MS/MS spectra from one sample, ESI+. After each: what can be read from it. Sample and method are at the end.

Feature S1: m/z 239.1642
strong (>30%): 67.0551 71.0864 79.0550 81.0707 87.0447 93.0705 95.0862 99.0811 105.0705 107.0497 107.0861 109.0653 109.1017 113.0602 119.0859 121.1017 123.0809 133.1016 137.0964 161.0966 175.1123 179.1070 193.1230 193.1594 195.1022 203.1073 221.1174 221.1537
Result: Composition C14H23O3+; not identified further. Observed at 11.1 min.
Assigned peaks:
67.0551 C5H7+ (C9H16O3 lost)
71.0864 C5H11+ (C9H12O3 lost)
79.0550 C6H7+ (C8H16O3 lost)
81.0707 C6H9+ (C8H14O3 lost)
87.0447 C4H7O2+ (C10H16O lost)
93.0705 C7H9+ (C7H14O3 lost)
95.0862 C7H11+ (C7H12O3 lost)
99.0811 C6H11O+ (C8H12O2 lost)
105.0705 C8H9+ (C6H14O3 lost)
107.0497 C7H7O+ (C7H16O2 lost)
107.0861 C8H11+ (C6H12O3 lost)
109.0653 C7H9O+ (C7H14O2 lost)
109.1017 C8H13+ (C6H10O3 lost)
113.0602 C6H9O2+ (C8H14O lost)
119.0859 C9H11+ (C5H12O3 lost)
121.1017 C9H13+ (C5H10O3 lost)
123.0809 C8H11O+ (C6H12O2 lost)
133.1016 C10H13+ (C4H10O3 lost)
137.0964 C9H13O+ (C5H10O2 lost)
161.0966 C11H13O+ (C3H10O2 lost)
175.1123 C12H15O+ (C2H8O2 lost)
179.1070 C11H15O2+ (C3H8O lost)
193.1230 C12H17O2+ (C2H6O lost)
193.1594 C13H21O+ (CH2O2 lost)
195.1022 C11H15O3+ (C3H8 lost)
221.1537 C14H21O2+ (H2O lost)

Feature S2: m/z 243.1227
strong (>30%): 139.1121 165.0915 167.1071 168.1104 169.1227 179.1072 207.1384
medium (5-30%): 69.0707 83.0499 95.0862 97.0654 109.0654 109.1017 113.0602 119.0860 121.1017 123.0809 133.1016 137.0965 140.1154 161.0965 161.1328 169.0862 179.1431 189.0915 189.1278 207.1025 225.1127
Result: Ion C12H19O5+, likely [M+H]+ of C12H18O5; structure open. Observed at 11.1 min.
Assigned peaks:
69.0707 C5H9+ (C7H10O5 lost)
83.0499 C5H7O+ (C7H12O4 lost)
95.0862 C7H11+ (C5H8O5 lost)
97.0654 C6H9O+ (C6H10O4 lost)
109.0654 C7H9O+ (C5H10O4 lost)
109.1017 C8H13+ (C4H6O5 lost)
113.0602 C6H9O2+ (C6H10O3 lost)
119.0860 C9H11+ (C3H8O5 lost)
121.1017 C9H13+ (C3H6O5 lost)
123.0809 C8H11O+ (C4H8O4 lost)
133.1016 C10H13+ (C2H6O5 lost)
137.0965 C9H13O+ (C3H6O4 lost)
139.1121 C9H15O+ (C3H4O4 lost)
161.0965 C11H13O+ (CH6O4 lost)
165.0915 C10H13O2+ (C2H6O3 lost)
167.1071 C10H15O2+ (C2H4O3 lost)
169.0862 C9H13O3+ (C3H6O2 lost)
169.1227 C10H17O2+ (C2H2O3 lost)
179.1072 C11H15O2+ (CH2O2 + H2O lost)
189.0915 C12H13O2+ (3 H2O lost)
207.1025 C12H15O3+ (2 H2O lost)
225.1127 C12H17O4+ (H2O lost)

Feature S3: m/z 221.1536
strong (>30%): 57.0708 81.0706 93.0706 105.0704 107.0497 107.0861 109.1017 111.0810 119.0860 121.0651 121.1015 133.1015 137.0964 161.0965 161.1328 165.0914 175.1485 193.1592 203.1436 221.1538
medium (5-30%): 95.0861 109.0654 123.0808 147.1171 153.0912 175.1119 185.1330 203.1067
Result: Composition C14H21O2+; not identified further. Observed at 11.1 min.
Assigned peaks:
57.0708 C4H9+ (C10H12O2 lost)
81.0706 C6H9+ (C8H12O2 lost)
93.0706 C7H9+ (C7H12O2 lost)
95.0861 C7H11+ (C7H10O2 lost)
105.0704 C8H9+ (C6H12O2 lost)
107.0497 C7H7O+ (C7H14O lost)
107.0861 C8H11+ (C6H10O2 lost)
109.0654 C7H9O+ (C7H12O lost)
109.1017 C8H13+ (C6H8O2 lost)
111.0810 C7H11O+ (C7H10O lost)
119.0860 C9H11+ (C5H10O2 lost)
121.0651 C8H9O+ (C6H12O lost)
121.1015 C9H13+ (C5H8O2 lost)
123.0808 C8H11O+ (C6H10O lost)
133.1015 C10H13+ (C4H8O2 lost)
137.0964 C9H13O+ (C5H8O lost)
147.1171 C11H15+ (C3H6O2 lost)
153.0912 C9H13O2+ (C5H8 lost)
161.0965 C11H13O+ (C3H8O lost)
161.1328 C12H17+ (C2H4O2 lost)
165.0914 C10H13O2+ (C4H8 lost)
175.1119 C12H15O+ (C2H6O lost)
175.1485 C13H19+ (CH2O2 lost)
185.1330 C14H17+ (2 H2O lost)
193.1592 C13H21O+ (CO lost)
203.1436 C14H19O+ (H2O lost)
221.1538 precursor

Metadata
Organism: Mus musculus
MS platform: Q-Exactive
Study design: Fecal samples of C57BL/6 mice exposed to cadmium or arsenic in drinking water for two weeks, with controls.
Method: nanoLC Q-Exactive positive DDA
Time: 2 weeks exposure
Medium: drinking water
Strain: C57BL/6
Material: feces
Study: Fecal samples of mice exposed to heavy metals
